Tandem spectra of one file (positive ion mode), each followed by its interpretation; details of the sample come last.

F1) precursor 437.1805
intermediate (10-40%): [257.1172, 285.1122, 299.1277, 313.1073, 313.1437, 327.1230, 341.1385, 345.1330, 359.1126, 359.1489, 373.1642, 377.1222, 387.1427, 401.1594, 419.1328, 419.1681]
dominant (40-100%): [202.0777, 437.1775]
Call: Unassigned. Retention time: 5.1 min.

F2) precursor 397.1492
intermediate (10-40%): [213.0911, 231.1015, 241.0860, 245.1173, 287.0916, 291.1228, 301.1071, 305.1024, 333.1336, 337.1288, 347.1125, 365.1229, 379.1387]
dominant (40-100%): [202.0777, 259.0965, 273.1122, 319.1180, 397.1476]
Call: Ion C19H25O9+, likely [M+H]+ of C19H24O9; structure open. Retention time: 5.1 min.
Peaks: 213.0911 C14H13O2+; 231.1015 C14H15O3+; 245.1173 C15H17O3+; 259.0965 C15H15O4+; 273.1122 C16H17O4+; 287.0916 C16H15O5+; 291.1228 C16H19O5+; 301.1071 C17H17O5+; 305.1024 C16H17O6+; 319.1180 C17H19O6+; 333.1336 C18H21O6+; 337.1288 C17H21O7+; 347.1125 C18H19O7+; 365.1229 C18H21O8+; 379.1387 C19H23O8+; 397.1476 C19H25O9+ precursor

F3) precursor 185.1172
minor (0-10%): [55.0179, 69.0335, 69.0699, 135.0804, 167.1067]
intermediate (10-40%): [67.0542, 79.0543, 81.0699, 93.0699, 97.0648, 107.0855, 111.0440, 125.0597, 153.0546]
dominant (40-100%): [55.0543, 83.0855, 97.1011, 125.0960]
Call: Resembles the [M+H-H2O]+ spectrum of Azelaic acid (O=C(O)CCCCCCCC(=O)O, m/z 171.1016); the precursor differs by +CH2. That gives C10H17O3+. The link is tentative. Retention time: 5.2 min.
Peaks: 55.0179 C3H3O+; 55.0543 C4H7+; 67.0542 C5H7+; 69.0335 C4H5O+; 69.0699 C5H9+; 79.0543 C6H7+; 81.0699 C6H9+; 83.0855 C6H11+; 93.0699 C7H9+; 97.0648 C6H9O+; 97.1011 C7H13+; 107.0855 C8H11+; 125.0960 C8H13O+; 135.0804 C9H11O+

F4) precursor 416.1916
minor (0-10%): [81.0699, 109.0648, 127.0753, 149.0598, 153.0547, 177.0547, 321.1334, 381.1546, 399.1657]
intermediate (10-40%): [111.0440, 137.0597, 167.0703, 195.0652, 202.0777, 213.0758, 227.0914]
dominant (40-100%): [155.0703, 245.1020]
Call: Ion C19H30NO9+, likely [M+NH4]+ of C19H26O9; structure open. Retention time: 5.2 min.
Peaks: 81.0699 C6H9+; 109.0648 C7H9O+; 111.0440 C6H7O2+; 127.0753 C7H11O2+; 137.0597 C8H9O2+; 149.0598 C9H9O2+; 153.0547 C8H9O3+; 155.0703 C8H11O3+; 167.0703 C9H11O3+; 177.0547 C10H9O3+; 195.0652 C10H11O4+; 213.0758 C10H13O5+; 227.0914 C11H15O5+; 245.1020 C11H17O6+; 321.1334 C17H21O6+; 381.1546 C19H25O8+; 399.1657 C19H27O9+

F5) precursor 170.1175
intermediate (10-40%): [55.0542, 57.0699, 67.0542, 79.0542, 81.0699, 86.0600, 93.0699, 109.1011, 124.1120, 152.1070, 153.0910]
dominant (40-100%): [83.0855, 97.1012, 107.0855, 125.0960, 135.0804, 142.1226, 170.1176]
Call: Ion formula C9H16NO2+; adduct and structure open. May be an in-source fragment. Retention time: 5.2 min.
Peaks: 55.0542 C4H7+; 57.0699 C4H9+; 67.0542 C5H7+; 79.0542 C6H7+; 81.0699 C6H9+; 83.0855 C6H11+; 86.0600 C4H8NO+; 93.0699 C7H9+; 97.1012 C7H13+; 107.0855 C8H11+; 109.1011 C8H13+; 124.1120 C8H14N+; 125.0960 C8H13O+; 135.0804 C9H11O+; 142.1226 C8H16NO+; 152.1070 C9H14NO+; 153.0910 C9H13O2+; 170.1176 C9H16NO2+ precursor

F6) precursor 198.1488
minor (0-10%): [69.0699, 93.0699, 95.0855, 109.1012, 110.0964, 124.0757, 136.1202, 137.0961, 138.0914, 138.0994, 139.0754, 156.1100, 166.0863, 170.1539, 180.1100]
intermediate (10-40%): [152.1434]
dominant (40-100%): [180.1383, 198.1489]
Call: Ion formula C11H20NO2+; adduct and structure open. Retention time: 5.1 min.
Peaks: 69.0699 C5H9+; 93.0699 C7H9+; 95.0855 C7H11+; 109.1012 C8H13+; 110.0964 C7H12N+; 124.0757 C7H10NO+; 137.0961 C9H13O+; 138.0914 C8H12NO+; 139.0754 C8H11O2+; 152.1434 C10H18N+; 170.1539 C10H20NO+; 180.1383 C11H18NO+; 198.1489 C11H20NO2+ precursor

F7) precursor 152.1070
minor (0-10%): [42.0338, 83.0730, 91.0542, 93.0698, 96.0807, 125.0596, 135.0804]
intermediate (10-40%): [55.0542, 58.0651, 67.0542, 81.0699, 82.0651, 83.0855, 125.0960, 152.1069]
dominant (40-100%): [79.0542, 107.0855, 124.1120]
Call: Ion formula C9H14NO+; adduct and structure open. Retention time: 5.2 min.
Peaks: 42.0338 C2H4N+; 55.0542 C4H7+; 58.0651 C3H8N+; 67.0542 C5H7+; 79.0542 C6H7+; 81.0699 C6H9+; 82.0651 C5H8N+; 83.0855 C6H11+; 91.0542 C7H7+; 93.0698 C7H9+; 96.0807 C6H10N+; 107.0855 C8H11+; 124.1120 C8H14N+; 125.0960 C8H13O+; 135.0804 C9H11O+; 152.1069 C9H14NO+ precursor

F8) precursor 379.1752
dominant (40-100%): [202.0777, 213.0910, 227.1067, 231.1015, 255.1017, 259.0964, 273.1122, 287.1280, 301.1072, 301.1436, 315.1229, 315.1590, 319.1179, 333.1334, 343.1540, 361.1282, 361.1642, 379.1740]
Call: Ion formula C20H27O7+; adduct and structure open. Retention time: 5.2 min.
Peaks: 213.0910 C14H13O2+; 227.1067 C15H15O2+; 231.1015 C14H15O3+; 259.0964 C15H15O4+; 273.1122 C16H17O4+; 287.1280 C17H19O4+; 301.1072 C17H17O5+; 301.1436 C18H21O4+; 315.1229 C18H19O5+; 315.1590 C19H23O4+; 319.1179 C17H19O6+; 333.1334 C18H21O6+; 343.1540 C20H23O5+; 361.1642 C20H25O6+; 379.1740 C20H27O7+ precursor

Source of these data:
Source given for the study: environmental samples
Study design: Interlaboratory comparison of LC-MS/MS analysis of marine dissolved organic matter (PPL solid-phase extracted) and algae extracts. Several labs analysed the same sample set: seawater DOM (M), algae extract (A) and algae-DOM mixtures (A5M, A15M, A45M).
This injection: method: laboratory 19; material: algae extract 15% in marine DOM; extract: PPL solid-phase extraction
Title: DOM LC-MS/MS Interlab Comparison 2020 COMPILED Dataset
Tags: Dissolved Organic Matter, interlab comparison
